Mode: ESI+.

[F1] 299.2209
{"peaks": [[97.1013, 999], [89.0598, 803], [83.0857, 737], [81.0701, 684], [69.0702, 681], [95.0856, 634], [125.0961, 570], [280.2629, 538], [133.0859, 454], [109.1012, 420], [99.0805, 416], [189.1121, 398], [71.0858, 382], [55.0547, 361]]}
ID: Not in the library, but it fragments like FA 18:2;O offset by +1.9793 = +O -CH2. So [M+H]+ of C17H30O4. The link is tentative. Elutes at 212 s.
Peak assignments: 189.1121 C9H17O4+ | 125.0961 C8H13O+ | 109.1012 C8H13+ | 99.0805 C6H11O+ | 97.1013 C7H13+ | 95.0856 C7H11+ | 83.0857 C6H11+ | 81.0701 C6H9+ | 71.0858 C5H11+ | 69.0702 C5H9+ | 55.0547 C4H7+

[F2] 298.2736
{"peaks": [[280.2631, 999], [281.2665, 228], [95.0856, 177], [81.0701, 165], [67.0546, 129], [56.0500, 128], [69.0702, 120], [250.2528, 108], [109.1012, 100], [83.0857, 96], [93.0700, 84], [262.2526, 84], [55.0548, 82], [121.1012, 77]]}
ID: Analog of SPB 17:1;O2; mass difference +12.0000, +C. Likely C18H35NO2, observed as [M+H]+. The scaffold is a hypothesis. Elutes at 215 s.
Peak assignments: 280.2631 C18H34NO+ | 262.2526 C18H32N+ | 250.2528 C17H32N+ | 121.1012 C9H13+ | 109.1012 C8H13+ | 95.0856 C7H11+ | 93.0700 C7H9+ | 83.0857 C6H11+ | 81.0701 C6H9+ | 69.0702 C5H9+ | 67.0546 C5H7+ | 56.0500 C3H6N+ | 55.0548 C4H7+

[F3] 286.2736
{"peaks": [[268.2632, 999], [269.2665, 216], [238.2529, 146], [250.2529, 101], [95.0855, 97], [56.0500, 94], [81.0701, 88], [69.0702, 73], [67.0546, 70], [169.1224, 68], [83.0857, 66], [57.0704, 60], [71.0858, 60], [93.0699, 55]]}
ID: C17H36NO2+; most likely C17H35NO2 as [M+H]+. No structure assigned. Likely class: Organooxygen compounds. (p = 0.95). Elutes at 218 s.
Peak assignments: 268.2632 C17H34NO+ | 250.2529 C17H32N+ | 238.2529 C16H32N+ | 95.0855 C7H11+ | 93.0699 C7H9+ | 83.0857 C6H11+ | 81.0701 C6H9+ | 71.0858 C5H11+ | 69.0702 C5H9+ | 67.0546 C5H7+ | 57.0704 C4H9+ | 56.0500 C3H6N+

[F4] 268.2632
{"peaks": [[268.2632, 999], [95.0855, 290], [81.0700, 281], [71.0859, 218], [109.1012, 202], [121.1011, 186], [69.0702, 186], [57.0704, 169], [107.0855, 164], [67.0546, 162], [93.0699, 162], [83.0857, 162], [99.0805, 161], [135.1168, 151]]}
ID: Ion formula probably C17H34NO+. (p = 0.73) Possibly an in-source product of F3. Elutes at 219 s.
Peak assignments: 268.2632 C17H34NO+ precursor | 135.1168 C10H15+ | 121.1011 C9H13+ | 109.1012 C8H13+ | 107.0855 C8H11+ | 99.0805 C6H11O+ | 95.0855 C7H11+ | 93.0699 C7H9+ | 83.0857 C6H11+ | 81.0700 C6H9+ | 71.0859 C5H11+ | 69.0702 C5H9+ | 67.0546 C5H7+ | 57.0704 C4H9+

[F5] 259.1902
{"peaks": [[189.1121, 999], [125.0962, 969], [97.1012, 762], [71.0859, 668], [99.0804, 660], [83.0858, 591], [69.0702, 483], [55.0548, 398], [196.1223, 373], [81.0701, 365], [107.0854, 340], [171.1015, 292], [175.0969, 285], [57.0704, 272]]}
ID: C14H27O4+; most likely C14H26O4 as [M+H]+. No structure assigned. Likely class: Fatty Acyls. (p = 0.93). Elutes at 236 s.
Possible structures for C14H26O4 [M+H]+ (probability): 9-(3-methylbutoxy)-9-oxononanoic acid, CC(C)CCOC(=O)CCCCCCCC(=O)O 34% | 9-oxo-9-pentoxynonanoic acid, CCCCCOC(=O)CCCCCCCC(=O)O 14% | 8-hexanoyloxyoctanoic acid, CCCCCC(=O)OCCCCCCCC(=O)O (in silico) 4% | something else 48%
Peak assignments: 189.1121 C9H17O4+ | 175.0969 C8H15O4+ | 171.1015 C9H15O3+ | 125.0962 C8H13O+ | 107.0854 C8H11+ | 99.0804 C6H11O+ | 97.1012 C7H13+ | 83.0858 C6H11+ | 81.0701 C6H9+ | 71.0859 C5H11+ | 69.0702 C5H9+ | 57.0704 C4H9+ | 55.0548 C4H7+

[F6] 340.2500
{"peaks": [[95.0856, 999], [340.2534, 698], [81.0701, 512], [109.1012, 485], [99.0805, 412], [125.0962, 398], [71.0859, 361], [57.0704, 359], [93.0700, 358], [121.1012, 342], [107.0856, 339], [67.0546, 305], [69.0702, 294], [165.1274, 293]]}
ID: Ion formula C19H34NO4+; adduct and structure open. Another ion of the same compound would help confirm this. (p = 0.92). Elutes at 238 s.
Peak assignments: 165.1274 C11H17O+ | 125.0962 C8H13O+ | 121.1012 C9H13+ | 109.1012 C8H13+ | 107.0856 C8H11+ | 99.0805 C6H11O+ | 95.0856 C7H11+ | 93.0700 C7H9+ | 81.0701 C6H9+ | 71.0859 C5H11+ | 69.0702 C5H9+ | 67.0546 C5H7+ | 57.0704 C4H9+

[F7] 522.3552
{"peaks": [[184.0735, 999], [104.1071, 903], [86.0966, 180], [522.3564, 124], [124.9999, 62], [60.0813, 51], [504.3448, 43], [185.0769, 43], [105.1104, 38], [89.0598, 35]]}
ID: Lipid: LPC 18:1 (C26H52NO7P, [M+H]+). Elutes at 251 s.
Peak assignments: 522.3564 C26H53NO7P+ precursor | 504.3448 C26H51NO6P+ | 184.0735 C5H15NO4P+ | 124.9999 C2H6O4P+ | 104.1071 C5H14NO+ | 86.0966 C5H12N+ | 60.0813 C3H10N+

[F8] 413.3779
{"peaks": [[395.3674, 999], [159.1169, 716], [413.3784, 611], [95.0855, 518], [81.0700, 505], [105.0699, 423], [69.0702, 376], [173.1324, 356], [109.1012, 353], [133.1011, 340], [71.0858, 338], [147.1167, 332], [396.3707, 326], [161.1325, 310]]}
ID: Ion formula C29H49O+; adduct and structure open. Likely class: Steroids and steroid derivatives. (p = 1.00). Elutes at 288 s.
Peak assignments: 413.3784 C29H49O+ precursor | 395.3674 C29H47+ | 173.1324 C13H17+ | 161.1325 C12H17+ | 159.1169 C12H15+ | 147.1167 C11H15+ | 133.1011 C10H13+ | 109.1012 C8H13+ | 105.0699 C8H9+ | 95.0855 C7H11+ | 81.0700 C6H9+ | 71.0858 C5H11+ | 69.0702 C5H9+

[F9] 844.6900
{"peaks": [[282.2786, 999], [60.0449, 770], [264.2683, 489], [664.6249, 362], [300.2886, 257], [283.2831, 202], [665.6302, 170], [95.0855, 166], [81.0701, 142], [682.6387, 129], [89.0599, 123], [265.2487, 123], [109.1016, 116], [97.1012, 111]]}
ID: C48H94NO10+; most likely C48H93NO10 as [M+H]+. No structure assigned. (p = 0.97). Elutes at 297 s.
Peak assignments: 682.6387 C42H84NO5+ | 664.6249 C42H82NO4+ | 300.2886 C18H38NO2+ | 282.2786 C18H36NO+ | 264.2683 C18H34N+ | 109.1016 C8H13+ | 97.1012 C7H13+ | 95.0855 C7H11+ | 81.0701 C6H9+ | 60.0449 C2H6NO+

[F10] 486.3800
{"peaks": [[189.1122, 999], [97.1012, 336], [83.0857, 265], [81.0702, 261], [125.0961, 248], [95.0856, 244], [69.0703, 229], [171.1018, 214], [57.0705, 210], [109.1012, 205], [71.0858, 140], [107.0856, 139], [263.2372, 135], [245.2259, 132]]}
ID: C27H52NO6+; most likely C27H48O6 as [M+NH4]+. No structure assigned. (p = 0.93). Elutes at 298 s.
Peak assignments: 263.2372 C18H31O+ | 245.2259 C18H29+ | 189.1122 C9H17O4+ | 171.1018 C9H15O3+ | 125.0961 C8H13O+ | 109.1012 C8H13+ | 107.0856 C8H11+ | 97.1012 C7H13+ | 95.0856 C7H11+ | 83.0857 C6H11+ | 81.0702 C6H9+ | 71.0858 C5H11+ | 69.0703 C5H9+ | 57.0705 C4H9+

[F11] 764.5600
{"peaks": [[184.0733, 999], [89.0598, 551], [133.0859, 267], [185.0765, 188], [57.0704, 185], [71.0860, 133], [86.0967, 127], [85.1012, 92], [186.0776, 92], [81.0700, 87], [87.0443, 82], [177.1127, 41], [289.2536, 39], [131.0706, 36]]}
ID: Lipid: PC O-36:6 (C44H78NO7P, [M+H]+). Elutes at 300 s.
Peak assignments: 184.0733 C5H15NO4P+ | 87.0443 C4H7O2+ | 86.0967 C5H12N+ | 85.1012 C6H13+ | 81.0700 C6H9+ | 71.0860 C5H11+ | 57.0704 C4H9+

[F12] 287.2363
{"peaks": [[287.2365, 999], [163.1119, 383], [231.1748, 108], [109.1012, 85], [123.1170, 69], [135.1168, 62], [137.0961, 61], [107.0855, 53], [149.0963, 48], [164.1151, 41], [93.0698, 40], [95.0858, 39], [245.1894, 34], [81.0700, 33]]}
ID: C20H31O+; most likely C20H30O as [M+H]+. No structure assigned. Likely class: Prenol lipids. (p = 0.95). Elutes at 303 s.
Peak assignments: 287.2365 C20H31O+ precursor | 245.1894 C17H25O+ | 231.1748 C16H23O+ | 163.1119 C11H15O+ | 149.0963 C10H13O+ | 137.0961 C9H13O+ | 135.1168 C10H15+ | 123.1170 C9H15+ | 109.1012 C8H13+ | 107.0855 C8H11+ | 95.0858 C7H11+ | 93.0698 C7H9+ | 81.0700 C6H9+

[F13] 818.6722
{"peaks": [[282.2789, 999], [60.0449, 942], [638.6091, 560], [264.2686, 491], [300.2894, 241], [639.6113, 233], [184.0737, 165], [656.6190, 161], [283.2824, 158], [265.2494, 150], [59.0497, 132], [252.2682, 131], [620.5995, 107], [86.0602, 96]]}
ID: C46H92NO10+; most likely C46H91NO10 as [M+H]+. No structure assigned. Likely class: Sphingolipids. (p = 0.99). Elutes at 308 s.
Peak assignments: 656.6190 C40H82NO5+ | 638.6091 C40H80NO4+ | 620.5995 C40H78NO3+ | 300.2894 C18H38NO2+ | 282.2789 C18H36NO+ | 264.2686 C18H34N+ | 252.2682 C17H34N+ | 184.0737 C9H12O4+• | 86.0602 C4H8NO+ | 60.0449 C2H6NO+ | 59.0497 C3H7O+

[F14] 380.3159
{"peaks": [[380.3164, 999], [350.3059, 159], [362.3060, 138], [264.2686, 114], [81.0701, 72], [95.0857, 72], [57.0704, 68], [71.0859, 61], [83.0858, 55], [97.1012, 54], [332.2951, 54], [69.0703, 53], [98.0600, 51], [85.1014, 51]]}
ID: Ion formula C23H42NO3+; adduct and structure open. (p = 0.99). Elutes at 314 s.
Peak assignments: 380.3164 C23H42NO3+ precursor | 362.3060 C23H40NO2+ | 350.3059 C22H40NO2+ | 332.2951 C22H38NO+ | 264.2686 C18H34N+ | 98.0600 C5H8NO+ | 97.1012 C7H13+ | 95.0857 C7H11+ | 85.1014 C6H13+ | 83.0858 C6H11+ | 81.0701 C6H9+ | 71.0859 C5H11+ | 69.0703 C5H9+ | 57.0704 C4H9+

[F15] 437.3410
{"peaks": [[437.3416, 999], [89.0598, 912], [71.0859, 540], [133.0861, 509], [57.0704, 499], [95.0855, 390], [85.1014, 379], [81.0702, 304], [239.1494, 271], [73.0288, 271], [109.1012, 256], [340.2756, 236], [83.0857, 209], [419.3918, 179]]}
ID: Ion formula C30H45O2+; adduct and structure open. Another ion of the same compound would help confirm this. (p = 0.95). Elutes at 328 s.
Peak assignments: 437.3416 C30H45O2+ precursor | 340.2756 C24H36O+• | 109.1012 C8H13+ | 95.0855 C7H11+ | 85.1014 C6H13+ | 83.0857 C6H11+ | 81.0702 C6H9+ | 73.0288 C3H5O2+ | 71.0859 C5H11+ | 57.0704 C4H9+

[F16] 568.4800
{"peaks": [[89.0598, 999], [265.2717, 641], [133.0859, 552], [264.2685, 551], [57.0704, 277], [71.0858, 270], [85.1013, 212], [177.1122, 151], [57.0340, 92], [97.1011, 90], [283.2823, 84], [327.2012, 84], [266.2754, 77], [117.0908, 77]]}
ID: Ion formula C30H66NO8+; adduct and structure open. (p = 0.97). Elutes at 330 s.
Peak assignments: 327.2012 C14H31O8+ | 264.2685 C18H34N+ | 117.0908 C6H13O2+ | 97.1011 C7H13+ | 85.1013 C6H13+ | 71.0858 C5H11+ | 57.0704 C4H9+ | 57.0340 C3H5O+

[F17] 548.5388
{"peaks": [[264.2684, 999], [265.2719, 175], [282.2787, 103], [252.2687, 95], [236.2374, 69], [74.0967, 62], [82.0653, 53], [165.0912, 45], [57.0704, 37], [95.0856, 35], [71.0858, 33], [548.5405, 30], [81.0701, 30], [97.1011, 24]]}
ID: Lipid: Cer 18:1;O2/18:0 (C36H71NO3, [M+H-H2O]+). Elutes at 334 s.
Peak assignments: 548.5405 C36H70NO2+ precursor | 282.2787 C18H36NO+ | 264.2684 C18H34N+ | 252.2687 C17H34N+ | 236.2374 C16H30N+ | 165.0912 C10H13O2+ | 82.0653 C5H8N+ | 74.0967 C4H12N+

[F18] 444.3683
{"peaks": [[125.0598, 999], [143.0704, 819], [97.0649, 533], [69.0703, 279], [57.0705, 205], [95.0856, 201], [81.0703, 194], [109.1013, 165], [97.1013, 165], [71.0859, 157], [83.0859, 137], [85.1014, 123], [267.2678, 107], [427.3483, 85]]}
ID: C25H50NO5+; most likely C25H46O5 as [M+NH4]+. No structure assigned. (p = 0.97). Elutes at 336 s.
Peak assignments: 267.2678 C18H35O+ | 143.0704 C7H11O3+ | 125.0598 C7H9O2+ | 109.1013 C8H13+ | 97.1013 C7H13+ | 97.0649 C6H9O+ | 95.0856 C7H11+ | 85.1014 C6H13+ | 83.0859 C6H11+ | 81.0703 C6H9+ | 71.0859 C5H11+ | 69.0703 C5H9+ | 57.0705 C4H9+

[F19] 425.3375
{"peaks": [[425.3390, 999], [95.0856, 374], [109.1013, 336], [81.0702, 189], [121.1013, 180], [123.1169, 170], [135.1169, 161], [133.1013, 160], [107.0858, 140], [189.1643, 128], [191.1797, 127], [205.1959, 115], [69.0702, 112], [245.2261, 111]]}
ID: Ion formula C29H45O2+; adduct and structure open. (p = 1.00). Elutes at 338 s.
Peak assignments: 425.3390 C29H45O2+ precursor | 245.2261 C18H29+ | 205.1959 C15H25+ | 191.1797 C14H23+ | 189.1643 C14H21+ | 135.1169 C10H15+ | 133.1013 C10H13+ | 123.1169 C9H15+ | 121.1013 C9H13+ | 109.1013 C8H13+ | 107.0858 C8H11+ | 95.0856 C7H11+ | 81.0702 C6H9+ | 69.0702 C5H9+

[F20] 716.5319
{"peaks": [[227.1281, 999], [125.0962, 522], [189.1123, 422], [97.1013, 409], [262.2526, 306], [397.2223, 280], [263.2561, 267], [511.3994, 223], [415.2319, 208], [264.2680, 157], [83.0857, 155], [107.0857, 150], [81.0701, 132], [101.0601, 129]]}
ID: Ion formula C39H74NO10+; adduct and structure open. Likely class: Glycerolipids. (p = 0.99). Elutes at 346 s.
Peak assignments: 511.3994 C30H55O6+ | 415.2319 C21H35O8+ | 264.2680 C18H34N+ | 262.2526 C18H32N+ | 227.1281 C12H19O4+ | 189.1123 C9H17O4+ | 125.0962 C8H13O+ | 107.0857 C8H11+ | 101.0601 C5H9O2+ | 97.1013 C7H13+ | 83.0857 C6H11+ | 81.0701 C6H9+

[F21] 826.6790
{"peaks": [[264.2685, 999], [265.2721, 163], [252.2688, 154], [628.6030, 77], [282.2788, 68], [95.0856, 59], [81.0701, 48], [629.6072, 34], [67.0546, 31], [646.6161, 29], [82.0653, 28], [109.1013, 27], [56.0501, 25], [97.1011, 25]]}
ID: C48H92NO9+; most likely C48H91NO9 as [M+H]+. No structure assigned. (p = 0.98). Elutes at 349 s.
Peak assignments: 628.6030 C42H78NO2+ | 282.2788 C18H36NO+ | 264.2685 C18H34N+ | 252.2688 C17H34N+ | 95.0856 C7H11+ | 81.0701 C6H9+

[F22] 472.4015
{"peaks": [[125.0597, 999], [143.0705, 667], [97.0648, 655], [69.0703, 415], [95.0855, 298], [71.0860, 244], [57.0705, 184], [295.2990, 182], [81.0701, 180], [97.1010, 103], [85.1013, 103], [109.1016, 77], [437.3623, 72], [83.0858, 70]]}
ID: C27H54NO5+; most likely C27H50O5 as [M+NH4]+. No structure assigned. Likely class: Fatty Acyls. (p = 0.97). Elutes at 350 s.
Peak assignments: 437.3623 C27H49O4+ | 295.2990 C20H39O+ | 143.0705 C7H11O3+ | 125.0597 C7H9O2+ | 109.1016 C8H13+ | 97.1010 C7H13+ | 97.0648 C6H9O+ | 95.0855 C7H11+ | 85.1013 C6H13+ | 83.0858 C6H11+ | 81.0701 C6H9+ | 71.0860 C5H11+ | 69.0703 C5H9+ | 57.0705 C4H9+

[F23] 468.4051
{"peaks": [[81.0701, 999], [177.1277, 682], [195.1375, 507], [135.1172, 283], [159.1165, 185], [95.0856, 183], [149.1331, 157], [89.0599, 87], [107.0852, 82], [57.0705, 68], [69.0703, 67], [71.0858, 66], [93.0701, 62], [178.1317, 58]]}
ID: C28H54NO4+; most likely C28H50O4 as [M+NH4]+. No structure assigned. (p = 0.92). Elutes at 355 s.
Peak assignments: 195.1375 C12H19O2+ | 177.1277 C12H17O+ | 159.1165 C12H15+ | 149.1331 C11H17+ | 135.1172 C10H15+ | 107.0852 C8H11+ | 95.0856 C7H11+ | 93.0701 C7H9+ | 81.0701 C6H9+ | 71.0858 C5H11+ | 69.0703 C5H9+ | 57.0705 C4H9+

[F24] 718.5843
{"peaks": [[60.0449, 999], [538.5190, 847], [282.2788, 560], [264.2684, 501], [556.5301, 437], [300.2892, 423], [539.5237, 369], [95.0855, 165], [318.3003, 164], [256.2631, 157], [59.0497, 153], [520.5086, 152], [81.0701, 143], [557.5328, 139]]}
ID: C40H80NO9+; most likely C40H79NO9 as [M+H]+. No structure assigned. Likely class: Fatty Acyls. (p = 0.98). Elutes at 358 s.
Peak assignments: 556.5301 C34H70NO4+ | 538.5190 C34H68NO3+ | 520.5086 C34H66NO2+ | 318.3003 C18H40NO3+ | 300.2892 C18H38NO2+ | 282.2788 C18H36NO+ | 264.2684 C18H34N+ | 256.2631 C16H34NO+ | 95.0855 C7H11+ | 81.0701 C6H9+ | 60.0449 C2H6NO+ | 59.0497 C3H7O+

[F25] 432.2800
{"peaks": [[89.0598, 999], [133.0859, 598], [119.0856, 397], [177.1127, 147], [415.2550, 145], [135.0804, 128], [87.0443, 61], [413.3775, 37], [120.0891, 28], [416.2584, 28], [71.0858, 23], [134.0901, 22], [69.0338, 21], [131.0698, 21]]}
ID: Best structure, with high confidence: Nonaethylene glycol, OCCOCCOCCOCCOCCOCCOCCOCCOCCO (C18H38O10, [M+NH4]+). Likely class: Organooxygen compounds. (p = 0.90). Elutes at 359 s.
Possible structures for C18H38O10 [M+NH4]+ (probability): Nonaethylene glycol, OCCOCCOCCOCCOCCOCCOCCOCCOCCO 90% | something else 10%
Peak assignments: 415.2550 C18H39O10+ | 177.1127 C8H17O4+ | 135.0804 C9H11O+ | 133.0859 C6H13O3+ | 119.0856 C9H11+ | 89.0598 C4H9O2+ | 87.0443 C4H7O2+

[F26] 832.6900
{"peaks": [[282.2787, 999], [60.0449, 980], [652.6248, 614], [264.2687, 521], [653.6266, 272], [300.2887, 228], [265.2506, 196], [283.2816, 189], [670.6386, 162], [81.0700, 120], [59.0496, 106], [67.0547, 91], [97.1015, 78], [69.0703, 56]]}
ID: C47H94NO10+; most likely C47H93NO10 as [M+H]+. No structure assigned. Likely class: Sphingolipids. (p = 0.98). Elutes at 360 s.
Peak assignments: 670.6386 C41H84NO5+ | 652.6248 C41H82NO4+ | 300.2887 C18H38NO2+ | 282.2787 C18H36NO+ | 264.2687 C18H34N+ | 97.1015 C7H13+ | 81.0700 C6H9+ | 69.0703 C5H9+ | 67.0547 C5H7+ | 60.0449 C2H6NO+ | 59.0496 C3H7O+

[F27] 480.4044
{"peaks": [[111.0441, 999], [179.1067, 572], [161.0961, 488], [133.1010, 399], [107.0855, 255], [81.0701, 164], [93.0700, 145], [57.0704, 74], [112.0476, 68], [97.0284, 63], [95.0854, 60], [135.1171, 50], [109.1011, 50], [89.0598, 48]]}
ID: C29H54NO4+; most likely C29H50O4 as [M+NH4]+. No structure assigned. (p = 0.97). Elutes at 360 s.
Peak assignments: 179.1067 C11H15O2+ | 161.0961 C11H13O+ | 135.1171 C10H15+ | 133.1010 C10H13+ | 111.0441 C6H7O2+ | 109.1011 C8H13+ | 107.0855 C8H11+ | 97.0284 C5H5O2+ | 95.0854 C7H11+ | 93.0700 C7H9+ | 81.0701 C6H9+ | 57.0704 C4H9+

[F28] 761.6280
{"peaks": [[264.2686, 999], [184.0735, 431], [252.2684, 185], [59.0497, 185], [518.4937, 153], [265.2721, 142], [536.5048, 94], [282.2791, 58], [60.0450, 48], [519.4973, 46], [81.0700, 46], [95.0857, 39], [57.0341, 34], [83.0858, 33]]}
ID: Unknown. Elutes at 363 s.

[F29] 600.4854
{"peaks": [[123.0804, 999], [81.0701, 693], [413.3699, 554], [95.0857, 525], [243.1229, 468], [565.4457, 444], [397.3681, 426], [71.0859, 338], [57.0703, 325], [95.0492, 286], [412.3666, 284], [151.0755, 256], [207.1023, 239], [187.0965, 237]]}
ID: C34H66NO7+; most likely C34H62O7 as [M+NH4]+. No structure assigned. Likely class: Glycerolipids. (p = 0.91). Elutes at 365 s.
Peak assignments: 565.4457 C34H61O6+ | 397.3681 C25H49O3+ | 243.1229 C12H19O5+ | 207.1023 C12H15O3+ | 187.0965 C9H15O4+ | 151.0755 C9H11O2+ | 123.0804 C8H11O+ | 95.0857 C7H11+ | 95.0492 C6H7O+ | 81.0701 C6H9+ | 71.0859 C5H11+ | 57.0703 C4H9+

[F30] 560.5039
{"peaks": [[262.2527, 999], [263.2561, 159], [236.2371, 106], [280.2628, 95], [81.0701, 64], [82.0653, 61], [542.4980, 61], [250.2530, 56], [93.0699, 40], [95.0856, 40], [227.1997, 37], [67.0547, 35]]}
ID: C36H66NO3+; most likely C36H65NO3 as [M+H]+. No structure assigned. Likely class: Sphingolipids. (p = 0.94). Elutes at 368 s.
Peak assignments: 280.2628 C18H34NO+ | 262.2527 C18H32N+ | 250.2530 C17H32N+ | 236.2371 C16H30N+ | 95.0856 C7H11+ | 93.0699 C7H9+ | 82.0653 C5H8N+ | 81.0701 C6H9+

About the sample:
Source: Homo sapiens
Acquired on: Q Exactive
Method: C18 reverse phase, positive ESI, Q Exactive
Extract: ethanol-water (9:1)
Time: day 2
